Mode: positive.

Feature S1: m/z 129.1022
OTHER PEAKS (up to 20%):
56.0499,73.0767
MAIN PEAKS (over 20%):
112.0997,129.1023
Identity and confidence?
Ion C6H13N2O+, likely [M+H]+ of C6H12N2O; structure open. (p = 0.91). Eluted at 442 s.
Peak assignments: 129.1023 precursor; 73.0767 C3H9N2+ loss of C3H4O

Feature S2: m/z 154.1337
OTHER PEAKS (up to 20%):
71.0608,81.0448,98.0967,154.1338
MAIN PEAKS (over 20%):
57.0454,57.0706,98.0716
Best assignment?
Ion C8H16N3+, likely [M+H]+ of C8H15N3; structure open. (p = 0.95). Eluted at 452 s.
Peak assignments: 154.1338 precursor; 98.0716 C4H8N3+ loss of C4H8; 81.0448 C4H5N2+ loss of C4H11N; 71.0608 C3H7N2+ loss of C5H9N; 57.0706 C4H9+ loss of C4H7N3; 57.0454 C2H5N2+ loss of C6H11N

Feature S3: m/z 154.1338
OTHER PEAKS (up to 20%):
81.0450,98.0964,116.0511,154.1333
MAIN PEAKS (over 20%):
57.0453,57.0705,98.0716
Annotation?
Ion C8H16N3+, likely [M+H]+ of C8H15N3; structure open. (p = 0.95). Eluted at 457 s.
Peak assignments: 154.1333 precursor; 98.0964 C6H12N+ loss of C2H4N2; 98.0716 C4H8N3+ loss of C4H8; 81.0450 C4H5N2+ loss of C4H11N; 57.0705 C4H9+ loss of C4H7N3; 57.0453 C2H5N2+ loss of C6H11N

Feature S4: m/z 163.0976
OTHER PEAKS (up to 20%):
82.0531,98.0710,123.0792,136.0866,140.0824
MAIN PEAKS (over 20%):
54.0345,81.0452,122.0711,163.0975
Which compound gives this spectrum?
Composition C8H11N4+; not identified further. (p = 1.00). Eluted at 459 s.
Peak assignments: 163.0975 precursor; 136.0866 C7H10N3+ loss of HCN; 122.0711 C6H8N3+ loss of C2H3N; 81.0452 C4H5N2+ loss of C4H6N2; 54.0345 C3H4N+

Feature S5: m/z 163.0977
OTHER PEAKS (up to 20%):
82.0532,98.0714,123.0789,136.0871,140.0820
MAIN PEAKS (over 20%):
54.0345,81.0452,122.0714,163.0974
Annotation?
Composition C8H11N4+; not identified further. (p = 1.00). Eluted at 443 s.
Peak assignments: 163.0974 precursor; 136.0871 C7H10N3+ loss of HCN; 122.0714 C6H8N3+ loss of C2H3N; 98.0714 C4H8N3+ loss of C4H3N; 81.0452 C4H5N2+ loss of C4H6N2; 54.0345 C3H4N+

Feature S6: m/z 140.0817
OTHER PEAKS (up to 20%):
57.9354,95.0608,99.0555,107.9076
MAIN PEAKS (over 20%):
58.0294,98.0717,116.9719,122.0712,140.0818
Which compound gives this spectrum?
Ion C6H10N3O+, likely [M+H]+ of C6H9N3O; structure open. Class: Organonitrogen compounds. (p = 0.97). Eluted at 462 s.
Candidates for C6H9N3O [M+H]+, with the chance of each: N-(1-methylpyrazol-4-yl)acetamide, CC(=O)Nc1cnn(C)c1: 0.07; N-(2-methyl-1H-imidazol-5-yl)acetamide, CC(=O)Nc1cnc(C)[nH]1: 0.06; not listed: 0.87
Peak assignments: 140.0818 precursor; 122.0712 C6H8N3+ loss of H2O; 99.0555 C4H7N2O+ loss of C2H3N; 98.0717 C4H8N3+ loss of C2H2O; 95.0608 C5H7N2+ loss of CH3NO; 58.0294 C2H4NO+ loss of C4H6N2

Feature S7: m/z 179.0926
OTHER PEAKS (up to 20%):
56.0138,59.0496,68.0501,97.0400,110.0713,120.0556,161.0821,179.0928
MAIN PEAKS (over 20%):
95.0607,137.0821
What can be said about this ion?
Composition C8H11N4O+; not identified further. (p = 1.00). Eluted at 460 s.
Peak assignments: 179.0928 precursor; 137.0821 C6H9N4+ loss of C2H2O; 120.0556 C6H6N3+ loss of C2H5NO; 110.0713 C5H8N3+ loss of C3H3NO; 97.0400 C4H5N2O+ loss of C4H6N2; 95.0607 C5H7N2+ loss of C3H4N2O; 68.0501 C4H6N+; 56.0138 C2H2NO+

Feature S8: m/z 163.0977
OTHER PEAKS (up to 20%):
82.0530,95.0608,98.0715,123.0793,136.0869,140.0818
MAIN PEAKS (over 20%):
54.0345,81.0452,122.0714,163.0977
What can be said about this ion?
Composition C8H11N4+; not identified further. (p = 1.00). Eluted at 448 s.
Peak assignments: 163.0977 precursor; 136.0869 C7H10N3+ loss of HCN; 122.0714 C6H8N3+ loss of C2H3N; 81.0452 C4H5N2+ loss of C4H6N2; 54.0345 C3H4N+

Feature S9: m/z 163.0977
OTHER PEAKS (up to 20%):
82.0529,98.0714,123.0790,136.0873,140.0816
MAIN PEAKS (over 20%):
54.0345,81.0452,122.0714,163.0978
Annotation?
Composition C8H11N4+; not identified further. (p = 1.00). Eluted at 453 s.
Peak assignments: 163.0978 precursor; 136.0873 C7H10N3+ loss of HCN; 122.0714 C6H8N3+ loss of C2H3N; 81.0452 C4H5N2+ loss of C4H6N2; 54.0345 C3H4N+

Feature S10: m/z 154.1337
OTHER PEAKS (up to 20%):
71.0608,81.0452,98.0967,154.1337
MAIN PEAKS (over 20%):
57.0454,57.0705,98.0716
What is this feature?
Ion C8H16N3+, likely [M+H]+ of C8H15N3; structure open. (p = 0.95). Eluted at 447 s.
Peak assignments: 154.1337 precursor; 98.0716 C4H8N3+ loss of C4H8; 81.0452 C4H5N2+ loss of C4H11N; 71.0608 C3H7N2+ loss of C5H9N; 57.0705 C4H9+ loss of C4H7N3; 57.0454 C2H5N2+ loss of C6H11N

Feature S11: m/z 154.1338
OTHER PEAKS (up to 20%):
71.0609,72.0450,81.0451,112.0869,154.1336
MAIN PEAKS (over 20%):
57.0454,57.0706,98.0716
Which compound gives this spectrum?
Ion C8H16N3+, likely [M+H]+ of C8H15N3; structure open. (p = 0.95). Eluted at 442 s.
Peak assignments: 154.1336 precursor; 98.0716 C4H8N3+ loss of C4H8; 81.0451 C4H5N2+ loss of C4H11N; 57.0706 C4H9+ loss of C4H7N3; 57.0454 C2H5N2+ loss of C6H11N

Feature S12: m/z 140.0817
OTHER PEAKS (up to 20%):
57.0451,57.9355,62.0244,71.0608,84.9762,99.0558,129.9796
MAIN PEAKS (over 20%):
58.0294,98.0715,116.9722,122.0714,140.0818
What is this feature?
Ion C6H10N3O+, likely [M+H]+ of C6H9N3O; structure open. (p = 0.98). Eluted at 450 s.
Peak assignments: 140.0818 precursor; 122.0714 C6H8N3+ loss of H2O; 99.0558 C4H7N2O+ loss of C2H3N; 98.0715 C4H8N3+ loss of C2H2O; 71.0608 C3H7N2+ loss of C3H3NO; 58.0294 C2H4NO+ loss of C4H6N2; 57.0451 C2H5N2+ loss of C4H5NO

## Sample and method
Mass spectrometer: Q Exactive HF
Preparation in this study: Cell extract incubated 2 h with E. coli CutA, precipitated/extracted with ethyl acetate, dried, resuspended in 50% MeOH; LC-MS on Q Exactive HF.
Run type: pooled QC
Title: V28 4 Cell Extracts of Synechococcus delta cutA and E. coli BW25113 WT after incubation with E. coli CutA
Tags: Pulldown, CutA
Accession: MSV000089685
